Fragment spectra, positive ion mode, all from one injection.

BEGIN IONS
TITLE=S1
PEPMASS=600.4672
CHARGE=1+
89.060 100 C4H9O2+
133.086 65 C6H13O3+
200.952 21
177.112 19 C8H17O4+
85.101 17 C6H13+
301.271 6
257.247 5 C16H33O2+
117.091 4 C6H13O2+
223.219 4
462.532 3
END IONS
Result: [M+NH4]+ of C30H62O10. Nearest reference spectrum Polidocanol, CCCCCCCCCCCCOCCOCCOCCOCCOCCOCCOCCOCCOCCO; the fit is partial, so an isomer is as likely. Chain isomers are possible. (Organic oxygen compounds > Organooxygen compounds). Eluted at 5.7 min.

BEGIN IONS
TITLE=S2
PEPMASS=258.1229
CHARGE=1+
258.124 100 precursor
213.102 46 C13H13N2O+ (loss of CH3NO)
201.102 14 C12H13N2O+ (loss of C2H3NO)
241.097 4 C14H13N2O2+ (loss of NH3)
120.081 2
191.118 2
130.065 1
185.107 1
94.064 1
241.135 1
END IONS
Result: Ion formula C14H16N3O2+; adduct and structure open. Eluted at 3.0 min.

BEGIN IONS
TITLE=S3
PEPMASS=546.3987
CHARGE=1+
89.060 100
133.086 74
291.231 41 C19H31O2+
121.065 37 C8H9O+
247.205 31 C17H27O+
165.091 30 C10H13O2+
403.232 25 C20H35O8+ (loss of C9H21N)
529.373 24 C29H53O8+ (loss of NH3)
85.101 23 C6H13+
177.112 22
END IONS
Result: Ion formula C29H56NO8+; adduct and structure open. Class: Benzene and substituted derivatives. Eluted at 5.6 min.

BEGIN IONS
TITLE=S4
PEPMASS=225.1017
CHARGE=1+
225.102 100 precursor
147.055 27 C8H7N2O+ (loss of C6H6)
83.049 9 C5H7O+ (loss of C9H6N2)
140.070 3
127.086 3
104.049 3 C7H6N+ (loss of C7H7NO)
91.054 2 C7H7+ (loss of C7H6N2O)
183.091 1
112.075 1
182.097 1
END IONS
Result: Ion formula C14H13N2O+; adduct and structure open. Eluted at 3.3 min.

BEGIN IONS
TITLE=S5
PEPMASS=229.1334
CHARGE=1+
229.133 100 precursor
91.054 11 C7H7+ (loss of C7H10N2O)
168.081 9 C12H10N+ (loss of C2H7NO)
211.123 8 C14H15N2+ (loss of H2O)
86.096 7 C5H12N+ (loss of C9H5NO)
130.065 6 C9H8N+ (loss of C5H9NO)
184.112 5 C13H14N+ (loss of CH3NO)
105.070 4 C8H9+ (loss of C6H8N2O)
141.070 3 C11H9+ (loss of C3H8N2O)
170.096 3 C12H12N+ (loss of C2H5NO)
END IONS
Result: Ion formula C14H17N2O+; adduct and structure open. Eluted at 3.1 min.

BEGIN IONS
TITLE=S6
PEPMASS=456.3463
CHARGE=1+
456.347 100 precursor
312.289 19 C19H38NO2+ (loss of C10H8O)
91.054 15 C7H7+
364.284 13 C22H38NO3+ (loss of C7H8)
255.232 11 C16H31O2+
102.091 5 C5H12NO+
344.223 2 C21H30NO3+ (loss of C8H16)
123.117 2 C9H15+
85.065 1 C5H9O+
272.258 1 C16H34NO2+ (loss of C13H12O)
END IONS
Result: Ion C29H46NO3+, likely [M]+ of C29H46NO3; structure open. Eluted at 5.1 min.
Candidates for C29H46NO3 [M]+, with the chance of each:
- 21% CC(C)(C)CC(C)(C)c1ccc(OCCOCCOCC[N+](C)(C)Cc2ccccc2)cc1 (in silico)
- 79% none of these

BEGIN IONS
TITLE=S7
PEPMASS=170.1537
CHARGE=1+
81.070 100 C6H9+ (loss of C4H11NO)
170.154 83 precursor
99.080 14 C6H11O+ (loss of C4H9N)
86.096 13 C5H12N+ (loss of C5H8O)
146.961 9
128.951 8
79.054 3
128.082 3
88.968 2
END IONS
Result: Ion formula C10H20NO+; adduct and structure open. Eluted at 3.7 min.

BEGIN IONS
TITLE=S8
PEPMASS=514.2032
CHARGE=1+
514.203 100 precursor
91.054 32 C7H7+
386.164 22
478.227 15
422.140 7 C18H25NNaO9+ (loss of C7H8)
135.104 7 C9H13N+•
316.086 4
134.096 4 C9H12N+
330.101 3
116.107 2 C6H14NO+
END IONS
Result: Ion formula C25H33NNaO9+; adduct and structure open. Another ion of the same compound would help confirm this. Eluted at 5.3 min.

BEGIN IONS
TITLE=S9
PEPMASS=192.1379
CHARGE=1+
192.138 100 precursor
105.070 58 C8H9+ (loss of C4H9NO)
122.096 30 C8H12N+ (loss of C4H6O)
150.091 8 C9H12NO+ (loss of C3H6)
91.054 7 C7H7+ (loss of C5H11NO)
112.075 7 C6H10NO+ (loss of C6H8)
136.076 5 C8H10NO+ (loss of C4H8)
133.065 4 C9H9O+ (loss of C3H9N)
119.086 3 C9H11+ (loss of C3H7NO)
147.081 3 C10H11O+ (loss of C2H7N)
END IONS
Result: Ion C12H18NO+, likely [M+H]+ of C12H17NO; structure open. Eluted at 3.2 min.
Candidates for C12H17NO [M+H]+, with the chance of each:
- 10% N-Phenethylisobutyramide, CC(C)C(=O)NCCc1ccccc1
- 3% C4 0 N-Acyl 2-phenylethylamine, CCCC(=O)NCCc1ccccc1
- 87% none of these

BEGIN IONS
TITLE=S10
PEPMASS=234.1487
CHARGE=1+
86.096 100 C5H12N+ (loss of C9H8O2)
115.039 66
107.049 44 C7H7O+ (loss of C7H13NO)
234.149 37 precursor
202.086 37
120.081 18 C8H10N+ (loss of C6H10O2)
87.044 9 C4H7O2+ (loss of C10H13N)
174.091 7 C11H12NO+ (loss of C3H8O)
184.076 5
216.138 4 C14H18NO+ (loss of H2O)
END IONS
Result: Ion formula C14H20NO2+; adduct and structure open. Eluted at 3.4 min.

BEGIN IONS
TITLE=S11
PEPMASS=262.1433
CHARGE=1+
96.044 100 C5H6NO+ (loss of C10H14O2)
193.097 12
125.060 12 C7H9O2+ (loss of C8H11NO)
165.102 4
108.044 3
167.107 3
230.100 3
220.096 2
244.130 2
115.039 2
END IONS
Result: Ion C15H20NO3+, likely [M+H]+ of C15H19NO3; structure open. Eluted at 3.1 min.

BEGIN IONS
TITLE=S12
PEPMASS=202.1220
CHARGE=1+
202.123 100 precursor
105.070 49 C8H9+ (loss of C5H7NO)
91.054 15 C7H7+ (loss of C6H9NO)
119.068 11
174.127 9 C12H16N+ (loss of CO)
118.065 8 C8H8N+ (loss of C5H8O)
97.065 7 C6H9O+ (loss of C7H7N)
111.068 6
157.012 5
110.060 5 C6H8NO+ (loss of C7H8)
END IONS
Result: Ion formula C13H16NO+; adduct and structure open. Eluted at 3.3 min.

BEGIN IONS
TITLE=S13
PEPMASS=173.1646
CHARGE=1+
130.159 100 C8H20N+ (loss of HNCO)
173.165 96 precursor
117.102 19 C5H13N2O+ (loss of C4H8)
156.138 15 C9H18NO+ (loss of NH3)
100.076 5 C5H10NO+ (loss of C4H11N)
END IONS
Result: Ion C9H21N2O+, likely [M+H]+ of C9H20N2O; structure open. Class: Organic carbonic acids and derivatives. Eluted at 3.4 min.
Candidates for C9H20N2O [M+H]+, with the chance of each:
- 46% 1,1-dibutylurea, CCCCN(CCCC)C(N)=O
- 54% none of these

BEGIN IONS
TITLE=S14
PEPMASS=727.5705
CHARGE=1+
668.497 100 C36H72NNaO6P+ (loss of C3H9N)
544.505 75 C34H67NNaO2+ (loss of C5H14NO4P)
146.982 52 C2H5NaO4P+
727.573 41 precursor
86.096 37 C5H12N+
522.523 8 C34H68NO2+
END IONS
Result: Ion C39H81N2NaO6P+, likely [M+Na]+ of C39H81N2O6P; structure open. Eluted at 6.7 min.

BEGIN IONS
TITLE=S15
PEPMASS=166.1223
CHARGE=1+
166.122 100 precursor
81.034 33 C5H5O+ (loss of C5H11N)
110.060 20 C6H8NO+ (loss of C4H8)
142.967 11
124.076 9 C7H10NO+ (loss of C3H6)
86.096 8 C5H12N+ (loss of C5H4O)
96.044 6 C5H6NO+ (loss of C5H10)
124.112 6 C8H14N+ (loss of C2H2O)
138.128 5 C9H16N+ (loss of CO)
123.068 4 C7H9NO+•
END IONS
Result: Ion formula C10H16NO+; adduct and structure open. Eluted at 3.5 min.

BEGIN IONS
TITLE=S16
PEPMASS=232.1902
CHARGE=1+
156.138 100 C9H18NO+ (loss of C3H8O2)
174.149 28 C9H20NO2+ (loss of C3H6O)
100.076 15 C5H10NO+ (loss of C7H16O2)
91.054 8 C7H7+ (loss of C5H19NO3)
118.086 7 C5H12NO2+ (loss of C7H14O)
214.179 3
105.070 3
117.070 3
159.116 3
119.085 3
END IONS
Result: Ion formula C12H26NO3+; adduct and structure open. Eluted at 4.2 min.

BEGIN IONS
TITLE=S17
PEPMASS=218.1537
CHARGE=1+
218.153 100 precursor
105.070 22 C8H9+ (loss of C6H11NO)
133.065 16 C9H9O+ (loss of C5H11N)
91.054 8 C7H7+ (loss of C7H13NO)
122.096 5 C8H12N+ (loss of C6H8O)
117.069 5 C9H9+ (loss of C5H11NO)
176.142 4 C12H18N+ (loss of C2H2O)
159.117 4 C12H15+ (loss of C2H5NO)
145.101 4 C11H13+ (loss of C3H7NO)
162.091 4 C10H12NO+ (loss of C4H8)
END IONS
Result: Ion formula C14H20NO+; adduct and structure open. Eluted at 3.8 min.

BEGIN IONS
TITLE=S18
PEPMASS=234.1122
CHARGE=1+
86.096 100 C5H12N+ (loss of C8H4O3)
115.039 90 C5H7O3+ (loss of C8H9N)
202.086 51 C12H12NO2+ (loss of CH4O)
107.049 48 C7H7O+ (loss of C6H9NO2)
120.081 25 C8H10N+ (loss of C5H6O3)
87.044 13 C4H7O2+ (loss of C9H9NO)
174.091 11 C11H12NO+ (loss of C2H4O2)
184.076 7 C12H10NO+ (loss of CH6O2)
216.138 5
91.054 4
END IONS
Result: Ion formula C13H16NO3+; adduct and structure open. Eluted at 3.4 min.
Candidates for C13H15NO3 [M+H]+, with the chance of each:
- 18% methyl 4-(2,3-dihydroindol-1-yl)-4-oxobutanoate, COC(=O)CCC(=O)N1CCc2ccccc21
- 6% COC(=O)CCC(=O)NC=Cc1ccccc1 (in silico)
- 76% none of these

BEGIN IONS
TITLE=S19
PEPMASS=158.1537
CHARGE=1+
158.154 100 precursor
102.091 28 C5H12NO+ (loss of C4H8)
102.055 1
99.080 1 C6H11O+ (loss of C3H9N)
END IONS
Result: Ion C9H20NO+, likely [M+H]+ of C9H19NO; structure open. Eluted at 9.6 min.

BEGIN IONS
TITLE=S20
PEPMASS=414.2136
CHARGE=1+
284.102 100 C15H14N3O3+ (loss of C6H14N2O)
256.108 78 C14H14N3O2+ (loss of C7H14N2O2)
227.081 59 C13H11N2O2+ (loss of C8H17N3O2)
369.192 47 C20H25N4O3+ (loss of CH3NO)
199.086 37 C12H11N2O+
414.208 26
86.096 24 C5H12N+
397.189 15
130.065 8 C9H8N+
120.081 3
END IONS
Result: Ion formula C21H28N5O4+; adduct and structure open. Class: Carboxylic acids and derivatives. Eluted at 3.1 min.

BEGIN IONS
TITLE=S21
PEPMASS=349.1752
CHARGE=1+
86.096 100 C5H12N+
132.102 50 C6H14NO2+
120.081 46 C8H10N+
190.086 25 C11H12NO2+ (loss of C7H13NO3)
179.117 5 C10H15N2O+ (loss of C8H10O4)
162.092 3
207.114 2
END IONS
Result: Ion C18H25N2O5+, likely [M+H]+ of C18H24N2O5; structure open. Class: Carboxylic acids and derivatives. Eluted at 3.5 min.

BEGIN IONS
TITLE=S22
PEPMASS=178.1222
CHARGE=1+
178.122 100 precursor
136.112 13 C9H14N+ (loss of C2H2O)
119.049 10 C8H7O+ (loss of C3H9N)
150.128 8 C10H16N+ (loss of CO)
150.055 8
122.060 7 C7H8NO+ (loss of C4H8)
136.076 6 C8H10NO+ (loss of C3H6)
88.022 6
160.112 4 C11H14N+ (loss of H2O)
91.054 4 C7H7+ (loss of C4H9NO)
END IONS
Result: Ion formula C11H16NO+; adduct and structure open. Eluted at 3.6 min.

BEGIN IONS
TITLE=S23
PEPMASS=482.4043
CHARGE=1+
89.060 100
133.086 60
465.377 21 C25H53O7+ (loss of NH3)
283.174 19 C12H27O7+ (loss of C13H29N)
177.112 17
85.101 15 C6H13+
390.178 7
91.054 6 C7H7+
271.262 5
111.117 2
END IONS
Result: Ion C25H56NO7+, likely [M+NH4]+ of C25H52O7; structure open. Class: Organooxygen compounds. Eluted at 6.1 min.
Candidates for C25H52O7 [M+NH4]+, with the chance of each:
- 30% CCCCCCCCCCCCCOCCOCCOCCOCCOCCOCCO
- 9% CC(C)CCCCCCCCCCOCCOCCOCCOCCOCCOCCO
- 61% none of these

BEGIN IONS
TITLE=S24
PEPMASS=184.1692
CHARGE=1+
86.096 100 C5H12N+ (loss of C6H10O)
81.070 36 C6H9+ (loss of C5H13NO)
113.963 28
100.112 22 C6H14N+ (loss of C5H8O)
114.966 21
131.974 19
132.976 18
160.972 13
184.169 12 precursor
90.948 10
END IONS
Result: Ion formula C11H22NO+; adduct and structure open. May be an in-source fragment. Eluted at 4.2 min.

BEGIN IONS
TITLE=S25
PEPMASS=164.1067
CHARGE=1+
164.107 100 precursor
136.112 18 C9H14N+ (loss of CO)
122.096 11 C8H12N+ (loss of C2H2O)
122.060 6 C7H8NO+ (loss of C3H6)
146.096 6 C10H12N+ (loss of H2O)
119.085 6 C9H11+ (loss of CH3NO)
105.070 4 C8H9+ (loss of C2H5NO)
147.080 4 C10H11O+ (loss of NH3)
108.081 3 C7H10N+ (loss of C3H4O)
94.065 3 C6H8N+ (loss of C4H6O)
END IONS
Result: Ion C10H14NO+, likely [M+H]+ of C10H13NO; structure open. Eluted at 3.2 min.

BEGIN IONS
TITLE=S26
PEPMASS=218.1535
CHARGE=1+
86.096 100 C5H12N+ (loss of C9H8O)
105.070 44 C8H9+ (loss of C6H11NO)
218.153 43 precursor
END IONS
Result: Ion formula C14H20NO+; adduct and structure open. Eluted at 4.3 min.

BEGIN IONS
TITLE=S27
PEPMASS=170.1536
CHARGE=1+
170.154 100 precursor
114.091 16 C6H12NO+ (loss of C4H8)
97.065 8 C6H9O+ (loss of C4H11N)
100.076 4 C5H10NO+ (loss of C5H10)
146.961 3
128.951 3
128.144 2 C8H18N+ (loss of C2H2O)
128.107 2 C7H14NO+ (loss of C3H6)
81.070 1 C6H9+ (loss of C4H11NO)
114.128 1 C7H16N+ (loss of C3H4O)
END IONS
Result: Ion C10H20NO+, likely [M+H]+ of C10H19NO; structure open. Eluted at 3.4 min.
Candidates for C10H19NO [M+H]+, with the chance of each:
- 27% N-(2-methylpropyl)hex-2-enamide, CCCC=CC(=O)NCC(C)C
- 73% none of these

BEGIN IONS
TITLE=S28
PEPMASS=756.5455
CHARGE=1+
281.247 100 C18H33O2+
89.060 17 C4H9O2+
133.086 12 C6H13O3+
95.085 3
177.111 2
81.070 2
325.273 2
83.086 2
87.044 2
END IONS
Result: Ion C38H78NO13+, likely [M+NH4]+ of C38H74O13; structure open. Eluted at 6.1 min.
Candidates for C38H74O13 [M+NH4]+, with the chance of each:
- 10% CCCCCCC=CCCCCCCCC(=O)OCCOCCOCCOCCOCCOCCOCCOCCOCCOCCOCCO (in silico)
- 3% CCCCCCC(O)CC=CCCCCCCCC(=O)OCCOCCOCCOCCOCCOCCOCCOCCOCCOCCO (in silico)
- 87% none of these

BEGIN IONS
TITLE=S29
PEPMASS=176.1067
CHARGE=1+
176.107 100 precursor
120.081 16 C8H10N+ (loss of C3H4O)
148.112 12 C10H14N+ (loss of CO)
134.096 11 C9H12N+ (loss of C2H2O)
148.075 6 C9H10NO+ (loss of C2H4)
158.096 3 C11H12N+ (loss of H2O)
91.054 2 C7H7+ (loss of C4H7NO)
105.070 2 C8H9+ (loss of C3H5NO)
117.069 2 C9H9+ (loss of C2H5NO)
134.060 2 C8H8NO+ (loss of C3H6)
END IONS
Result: Ion formula C11H14NO+; adduct and structure open. Eluted at 3.3 min.

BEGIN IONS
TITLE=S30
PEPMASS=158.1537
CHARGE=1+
158.154 100 precursor
102.091 31 C5H12NO+ (loss of C4H8)
112.076 4
98.060 3
113.060 2
116.070 1
125.002 1
116.107 1
END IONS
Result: Ion C9H20NO+, likely [M+H]+ of C9H19NO; structure open. Eluted at 3.9 min.

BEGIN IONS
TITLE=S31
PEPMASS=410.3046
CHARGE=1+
410.305 100 precursor
91.054 21 C7H7+
318.242 16 C20H32NO2+ (loss of C7H8)
116.107 4 C6H14NO+
111.117 2 C8H15+
262.180 1 C16H24NO2+ (loss of C11H16)
354.242 1 C23H32NO2+ (loss of C4H8)
300.196 1
END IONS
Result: Ion formula C27H40NO2+; adduct and structure open. Eluted at 4.9 min.

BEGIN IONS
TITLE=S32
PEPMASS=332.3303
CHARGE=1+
119.085 100 C9H11+
332.331 59 precursor
212.237 14 C14H30N+ (loss of C9H12)
91.054 3
214.253 3
END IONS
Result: Ion formula C23H42N+; adduct and structure open. Class: Benzene and substituted derivatives. Eluted at 5.5 min.

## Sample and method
Sample origin: Homo sapiens
MS platform: Q Exactive
Study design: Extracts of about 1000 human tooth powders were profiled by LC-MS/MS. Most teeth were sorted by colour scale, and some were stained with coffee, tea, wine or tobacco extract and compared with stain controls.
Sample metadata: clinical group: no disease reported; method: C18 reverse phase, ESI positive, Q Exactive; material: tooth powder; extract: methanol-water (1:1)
Data set: phase2 1000 teeth
